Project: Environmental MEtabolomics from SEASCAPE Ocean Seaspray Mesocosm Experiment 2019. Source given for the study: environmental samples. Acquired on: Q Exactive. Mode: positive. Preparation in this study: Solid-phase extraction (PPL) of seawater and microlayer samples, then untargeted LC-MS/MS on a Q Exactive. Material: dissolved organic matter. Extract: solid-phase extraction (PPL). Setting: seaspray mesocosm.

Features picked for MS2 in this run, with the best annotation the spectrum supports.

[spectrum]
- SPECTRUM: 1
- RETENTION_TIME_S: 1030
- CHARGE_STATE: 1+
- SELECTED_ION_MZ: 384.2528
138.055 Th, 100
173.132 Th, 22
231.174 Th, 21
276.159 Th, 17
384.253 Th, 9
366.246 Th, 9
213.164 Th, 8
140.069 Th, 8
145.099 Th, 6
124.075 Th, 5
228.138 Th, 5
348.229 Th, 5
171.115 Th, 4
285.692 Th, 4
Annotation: Composition C24H34NO3+; not identified further. Confidence 1.00.
Peaks:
- 384.253 C24H34NO3+ precursor
- 276.159 C16H22NO3+
- 231.174 C16H23O+
- 228.138 C15H18NO+
- 173.132 C13H17+
- 140.069 C7H10NO2+
- 138.055 C7H8NO2+
- 124.075 C7H10NO+

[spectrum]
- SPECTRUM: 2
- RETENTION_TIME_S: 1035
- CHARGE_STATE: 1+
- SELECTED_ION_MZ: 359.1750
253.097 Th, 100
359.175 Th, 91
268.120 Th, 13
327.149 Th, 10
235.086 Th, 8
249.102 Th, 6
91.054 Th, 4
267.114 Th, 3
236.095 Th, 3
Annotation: Ion C23H23N2O2+, likely [M+H]+ of C23H22N2O2; structure open. Confidence 0.88.
Peaks:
- 359.175 C23H23N2O2+ precursor
- 327.149 C22H19N2O+ (CH4O lost)
- 268.120 C16H16N2O2+•
- 253.097 C15H13N2O2+
- 249.102 C16H13N2O+
- 235.086 C15H11N2O+

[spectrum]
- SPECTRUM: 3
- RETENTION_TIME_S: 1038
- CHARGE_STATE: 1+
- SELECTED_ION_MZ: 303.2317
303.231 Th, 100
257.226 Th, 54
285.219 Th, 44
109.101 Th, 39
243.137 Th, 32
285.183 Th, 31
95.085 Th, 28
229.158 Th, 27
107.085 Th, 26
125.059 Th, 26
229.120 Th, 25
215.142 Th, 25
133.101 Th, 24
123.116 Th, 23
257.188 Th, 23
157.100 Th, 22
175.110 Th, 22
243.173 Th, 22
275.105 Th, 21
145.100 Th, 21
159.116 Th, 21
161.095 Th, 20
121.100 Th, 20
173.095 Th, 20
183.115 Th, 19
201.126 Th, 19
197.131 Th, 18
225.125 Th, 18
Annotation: Composition C20H31O2+; not identified further. Confidence 1.00.
Peaks:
- 303.231 C20H31O2+ precursor
- 257.226 C19H29+ (CH2O2 lost)
- 243.173 C17H23O+ (C3H8O lost)
- 229.158 C16H21O+ (C4H10O lost)
- 215.142 C15H19O+ (C5H12O lost)
- 201.126 C14H17O+
- 175.110 C12H15O+
- 173.095 C12H13O+
- 159.116 C12H15+
- 145.100 C11H13+
- 133.101 C10H13+
- 125.059 C7H9O2+
- 123.116 C9H15+
- 121.100 C9H13+
- 109.101 C8H13+
- 107.085 C8H11+
- 95.085 C7H11+

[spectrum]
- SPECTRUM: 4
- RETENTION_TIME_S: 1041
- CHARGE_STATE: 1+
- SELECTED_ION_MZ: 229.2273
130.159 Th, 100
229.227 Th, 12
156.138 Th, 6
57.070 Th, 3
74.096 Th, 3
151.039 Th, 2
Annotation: Ion C13H29N2O+, likely [M+H]+ of C13H28N2O; structure open. Confidence 0.97.
Ranked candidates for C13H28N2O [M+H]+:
- 1,1,3-tributylurea, CCCCNC(=O)N(CCCC)CCCC (22%)
- none of these (78%)
Peaks:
- 229.227 C13H29N2O+ precursor
- 156.138 C9H18NO+ (C4H11N lost)
- 130.159 C8H20N+ (C5H9NO lost)

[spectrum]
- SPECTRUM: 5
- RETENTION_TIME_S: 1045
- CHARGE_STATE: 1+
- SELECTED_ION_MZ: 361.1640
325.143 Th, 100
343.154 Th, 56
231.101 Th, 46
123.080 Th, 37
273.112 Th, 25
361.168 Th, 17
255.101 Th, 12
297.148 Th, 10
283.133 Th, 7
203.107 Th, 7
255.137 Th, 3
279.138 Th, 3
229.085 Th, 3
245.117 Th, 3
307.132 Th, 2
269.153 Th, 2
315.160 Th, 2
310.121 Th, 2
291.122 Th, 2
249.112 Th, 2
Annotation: Ion C20H25O6+, likely [M+H]+ of C20H24O6; structure open. Confidence 0.96.
Peaks:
- 343.154 C20H23O5+ (H2O lost)
- 325.143 C20H21O4+ (2 H2O lost)
- 297.148 C19H21O3+ (CH2O2 + H2O lost)
- 283.133 C18H19O3+ (C2H6O3 lost)
- 273.112 C16H17O4+ (C4H8O2 lost)
- 255.101 C16H15O3+
- 231.101 C14H15O3+
- 203.107 C13H15O2+
- 123.080 C8H11O+
